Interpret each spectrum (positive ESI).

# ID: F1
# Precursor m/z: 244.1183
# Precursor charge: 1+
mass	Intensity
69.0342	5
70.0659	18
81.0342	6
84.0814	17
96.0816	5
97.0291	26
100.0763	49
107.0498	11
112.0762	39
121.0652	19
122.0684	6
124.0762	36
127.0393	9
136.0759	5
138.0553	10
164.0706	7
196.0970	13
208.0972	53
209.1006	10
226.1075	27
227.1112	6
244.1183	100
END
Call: The ion is C11H18NO5+. Eluted at 62 s.
Peaks:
69.0342 = C4H5O+
70.0659 = C4H8N+
81.0342 = C5H5O+
84.0814 = C5H10N+
96.0816 = C6H10N+
97.0291 = C5H5O2+
100.0763 = C5H10NO+
107.0498 = C7H7O+
112.0762 = C6H10NO+
121.0652 = C8H9O+
124.0762 = C7H10NO+
127.0393 = C6H7O3+
136.0759 = C8H10NO+
138.0553 = C7H8NO2+
164.0706 = C9H10NO2+ (C2H8O3 lost)
196.0970 = C10H14NO3+ (CH4O2 lost)
208.0972 = C11H14NO3+ (2 H2O lost)
226.1075 = C11H16NO4+ (H2O lost)
244.1183 = C11H18NO5+ (precursor)

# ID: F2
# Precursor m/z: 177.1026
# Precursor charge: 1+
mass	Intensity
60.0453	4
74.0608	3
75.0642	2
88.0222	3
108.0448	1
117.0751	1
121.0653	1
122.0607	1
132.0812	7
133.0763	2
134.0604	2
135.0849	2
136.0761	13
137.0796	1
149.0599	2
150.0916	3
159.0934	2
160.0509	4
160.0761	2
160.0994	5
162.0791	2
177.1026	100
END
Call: The ion is C10H13N2O+. Eluted at 63 s.
Peaks:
60.0453 = C2H6NO+
74.0608 = C3H8NO+
108.0448 = C6H6NO+ (C4H7N lost)
121.0653 = C8H9O+ (C2H4N2 lost)
122.0607 = C7H8NO+ (C3H5N lost)
132.0812 = C9H10N+ (CH3NO lost)
133.0763 = C8H9N2+ (C2H4O lost)
134.0604 = C8H8NO+ (C2H5N lost)
136.0761 = C8H10NO+ (C2H3N lost)
150.0916 = C9H12NO+ (HCN lost)
159.0934 = C10H11N2+ (H2O lost)
160.0761 = C10H10NO+ (NH3 lost)
160.0994 = C10H12N2+•
162.0791 = C9H10N2O+•
177.1026 = C10H13N2O+ (precursor)

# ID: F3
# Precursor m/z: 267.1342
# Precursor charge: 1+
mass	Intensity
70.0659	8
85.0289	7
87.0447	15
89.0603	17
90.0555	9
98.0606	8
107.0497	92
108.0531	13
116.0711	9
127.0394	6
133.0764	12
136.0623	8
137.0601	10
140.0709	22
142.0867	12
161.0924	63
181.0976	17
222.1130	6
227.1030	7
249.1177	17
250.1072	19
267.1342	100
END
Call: Likely formula C13H18N2O4 ([M+H]+, ion C13H19N2O4+). Eluted at 70 s.
Peaks:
70.0659 = C4H8N+
85.0289 = C4H5O2+
87.0447 = C4H7O2+
89.0603 = C4H9O2+
90.0555 = C3H8NO2+
98.0606 = C5H8NO+
107.0497 = C7H7O+
116.0711 = C5H10NO2+
127.0394 = C6H7O3+
133.0764 = C8H9N2+
137.0601 = C8H9O2+
140.0709 = C7H10NO2+
142.0867 = C7H12NO2+
161.0924 = C6H13N2O3+
181.0976 = C9H13N2O2+ (C4H6O2 lost)
222.1130 = C12H16NO3+ (CH3NO lost)
227.1030 = C10H15N2O4+ (C3H4 lost)
267.1342 = C13H19N2O4+ (precursor)

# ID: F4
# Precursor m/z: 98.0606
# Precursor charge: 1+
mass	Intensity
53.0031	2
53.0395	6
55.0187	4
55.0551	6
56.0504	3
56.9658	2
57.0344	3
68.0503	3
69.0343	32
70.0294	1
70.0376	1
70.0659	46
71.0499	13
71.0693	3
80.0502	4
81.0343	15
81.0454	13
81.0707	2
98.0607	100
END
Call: The ion is C5H8NO+. Eluted at 65 s.
Peaks:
53.0031 = C3HO+ (C2H7N lost)
53.0395 = C4H5+ (CH3NO lost)
55.0187 = C3H3O+ (C2H5N lost)
55.0551 = C4H7+ (HNCO lost)
56.0504 = C3H6N+ (C2H2O lost)
57.0344 = C3H5O+ (C2H3N lost)
68.0503 = C4H6N+ (CH2O lost)
69.0343 = C4H5O+ (CH3N lost)
70.0659 = C4H8N+ (CO lost)
71.0499 = C4H7O+ (HCN lost)
80.0502 = C5H6N+ (H2O lost)
81.0343 = C5H5O+ (NH3 lost)
98.0607 = C5H8NO+ (precursor)

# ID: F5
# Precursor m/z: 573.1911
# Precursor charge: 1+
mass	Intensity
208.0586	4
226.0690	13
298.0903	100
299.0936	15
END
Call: Likely formula C11H17NO7 ([2M+Na]+, ion C22H34N2NaO14+). This ion alone may not settle the call. Eluted at 65 s.
Peaks:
208.0586 = C8H11NNaO4+
226.0690 = C8H13NNaO5+
298.0903 = C11H17NNaO7+

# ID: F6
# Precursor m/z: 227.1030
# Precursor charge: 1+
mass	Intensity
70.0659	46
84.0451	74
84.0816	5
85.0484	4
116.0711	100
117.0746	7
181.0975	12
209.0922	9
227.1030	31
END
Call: Putatively PyroGlu-Pro (C10H14N2O4, [M+H]+): O=C1CCC(C(=O)N2CCCC2C(=O)O)N1. Belongs to Carboxylic acids and derivatives. Eluted at 67 s.
Peaks:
70.0659 = C4H8N+ pyrrolinium (proline/pyrrolidine immonium)
84.0451 = C4H6NO+ (*C1CCC(=O)N1)
84.0816 = C5H10N+
116.0711 = C5H10NO2+
181.0975 = C9H13N2O2+ (CH2O2 lost)
209.0922 = C10H13N2O3+ (H2O lost)
227.1030 = C10H15N2O4+ (precursor)

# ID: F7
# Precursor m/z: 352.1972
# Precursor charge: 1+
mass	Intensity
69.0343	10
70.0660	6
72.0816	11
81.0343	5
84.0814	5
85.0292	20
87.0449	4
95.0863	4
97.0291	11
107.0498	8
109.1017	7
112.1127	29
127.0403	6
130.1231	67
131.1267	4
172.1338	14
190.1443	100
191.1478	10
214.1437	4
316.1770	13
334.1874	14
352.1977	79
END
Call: The ion is C15H30NO8+. Eluted at 63 s.
Peaks:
69.0343 = C4H5O+
70.0660 = C4H8N+
72.0816 = C4H10N+
81.0343 = C5H5O+
84.0814 = C5H10N+
85.0292 = C4H5O2+
87.0449 = C4H7O2+
95.0863 = C7H11+
97.0291 = C5H5O2+
107.0498 = C7H7O+
109.1017 = C8H13+
112.1127 = C7H14N+
127.0403 = C6H7O3+
130.1231 = C7H16NO+
172.1338 = C9H18NO2+
190.1443 = C9H20NO3+
316.1770 = C15H26NO6+ (2 H2O lost)
334.1874 = C15H28NO7+ (H2O lost)
352.1977 = C15H30NO8+ (precursor)

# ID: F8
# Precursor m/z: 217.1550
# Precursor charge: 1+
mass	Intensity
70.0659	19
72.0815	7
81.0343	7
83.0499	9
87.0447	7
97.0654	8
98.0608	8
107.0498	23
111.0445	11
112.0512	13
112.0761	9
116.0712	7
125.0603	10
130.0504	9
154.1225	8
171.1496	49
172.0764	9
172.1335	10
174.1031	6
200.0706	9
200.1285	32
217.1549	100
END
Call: Likely formula C10H20N2O3 ([M+H]+, ion C10H21N2O3+). Eluted at 70 s.
Ranked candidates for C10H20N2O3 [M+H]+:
6-(4-aminobutylamino)-6-oxohexanoic acid, NCCCCNC(=O)CCCCC(=O)O (in silico): 0.08
2-(5-aminopentanoylamino)-3-methylbutanoic acid, CC(C)C(NC(=O)CCCCN)C(=O)O: 0.04
other: 0.88
Peaks:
70.0659 = C4H8N+
72.0815 = C4H10N+
81.0343 = C5H5O+
83.0499 = C5H7O+
87.0447 = C4H7O2+
97.0654 = C6H9O+
98.0608 = C5H8NO+
107.0498 = C7H7O+
111.0445 = C6H7O2+
112.0761 = C6H10NO+
116.0712 = C5H10NO2+
125.0603 = C7H9O2+ (C3H12N2O lost)
130.0504 = C5H8NO3+ (C5H13N lost)
154.1225 = C9H16NO+ (CH5NO2 lost)
171.1496 = C9H19N2O+ (CH2O2 lost)
172.1335 = C9H18NO2+ (CH3NO lost)
200.1285 = C10H18NO3+ (NH3 lost)
217.1549 = C10H21N2O3+ (precursor)

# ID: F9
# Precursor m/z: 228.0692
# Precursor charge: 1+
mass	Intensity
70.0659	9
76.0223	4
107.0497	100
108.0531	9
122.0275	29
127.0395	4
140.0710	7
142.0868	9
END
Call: Likely formula C10H13NO3S ([M+H]+, ion C10H14NO3S+). Likely class: Carboxylic acids and derivatives. Eluted at 72 s.
Ranked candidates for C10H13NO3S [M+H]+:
2-[(2-hydroxyphenyl)methylamino]-3-sulfanylpropanoic acid, O=C(O)C(CS)NCc1ccccc1O: 0.11
other: 0.89
Peaks:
70.0659 = C4H8N+
107.0497 = C7H7O+
122.0275 = C3H8NO2S+
127.0395 = C6H7O3+
140.0710 = C7H10NO2+ (C3H4OS lost)
142.0868 = C7H12NO2+ (C3H2OS lost)

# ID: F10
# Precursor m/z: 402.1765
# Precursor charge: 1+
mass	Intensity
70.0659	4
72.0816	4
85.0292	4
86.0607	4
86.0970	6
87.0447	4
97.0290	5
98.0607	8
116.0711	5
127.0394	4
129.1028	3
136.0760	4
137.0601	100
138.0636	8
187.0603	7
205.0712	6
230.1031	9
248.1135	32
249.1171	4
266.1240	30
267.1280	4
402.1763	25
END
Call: The ion is C18H28NO9+. Eluted at 63 s.
Peaks:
70.0659 = C4H8N+
72.0816 = C4H10N+
85.0292 = C4H5O2+
86.0607 = C4H8NO+
86.0970 = C5H12N+
87.0447 = C4H7O2+
97.0290 = C5H5O2+
98.0607 = C5H8NO+
116.0711 = C5H10NO2+
127.0394 = C6H7O3+
137.0601 = C8H9O2+
187.0603 = C8H11O5+
205.0712 = C8H13O6+
230.1031 = C10H16NO5+
248.1135 = C10H18NO6+
266.1240 = C10H20NO7+
402.1763 = C18H28NO9+ (precursor)

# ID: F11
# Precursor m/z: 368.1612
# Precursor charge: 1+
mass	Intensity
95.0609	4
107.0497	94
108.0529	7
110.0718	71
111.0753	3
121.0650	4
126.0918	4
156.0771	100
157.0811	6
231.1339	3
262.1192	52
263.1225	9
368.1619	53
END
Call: C20H22N3O4+ fits the precursor and fragments; [M+H]+ of C20H21N3O4. Structure not assigned. Eluted at 63 s.
Peaks:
107.0497 = C7H7O+
110.0718 = C5H8N3+
121.0650 = C8H9O+
156.0771 = C6H10N3O2+
262.1192 = C13H16N3O3+
368.1619 = C20H22N3O4+ (precursor)

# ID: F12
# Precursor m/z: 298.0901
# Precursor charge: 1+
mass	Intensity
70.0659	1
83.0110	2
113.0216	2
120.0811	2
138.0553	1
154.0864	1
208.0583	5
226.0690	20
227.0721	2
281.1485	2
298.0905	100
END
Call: Likely formula C11H17NO7 ([M+Na]+, ion C11H17NNaO7+). Eluted at 64 s.
Ranked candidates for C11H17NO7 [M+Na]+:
CC(O)=NC1C2OCC(O2)C(O)C1OC(C)C(=O)O: 0.48
CC(=O)NC1C2COC(O2)C(O)C1OC(C)C(=O)O: 0.05
other: 0.47
Peaks:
70.0659 = C4H8N+
83.0110 = C2H4NaO2+
113.0216 = C3H6NaO3+
120.0811 = C8H10N+
138.0553 = C7H8NO2+
154.0864 = C8H12NO2+
208.0583 = C8H11NNaO4+ (C3H6O3 lost)
226.0690 = C8H13NNaO5+ (C3H4O2 lost)
298.0905 = C11H17NNaO7+ (precursor)

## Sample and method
Source: Cyrtopodium glutiniferum
Acquired on: Q Exactive Plus
Preparation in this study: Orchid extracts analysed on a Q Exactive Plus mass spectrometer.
Study design: Extracts of the orchid Cyrtopodium glutiniferum from the Brazilian Atlantic Forest were profiled by LC-MS for bioprospecting of potentially therapeutic compounds. Runs come from two sample groups, each with three samples injected in triplicate.
Study: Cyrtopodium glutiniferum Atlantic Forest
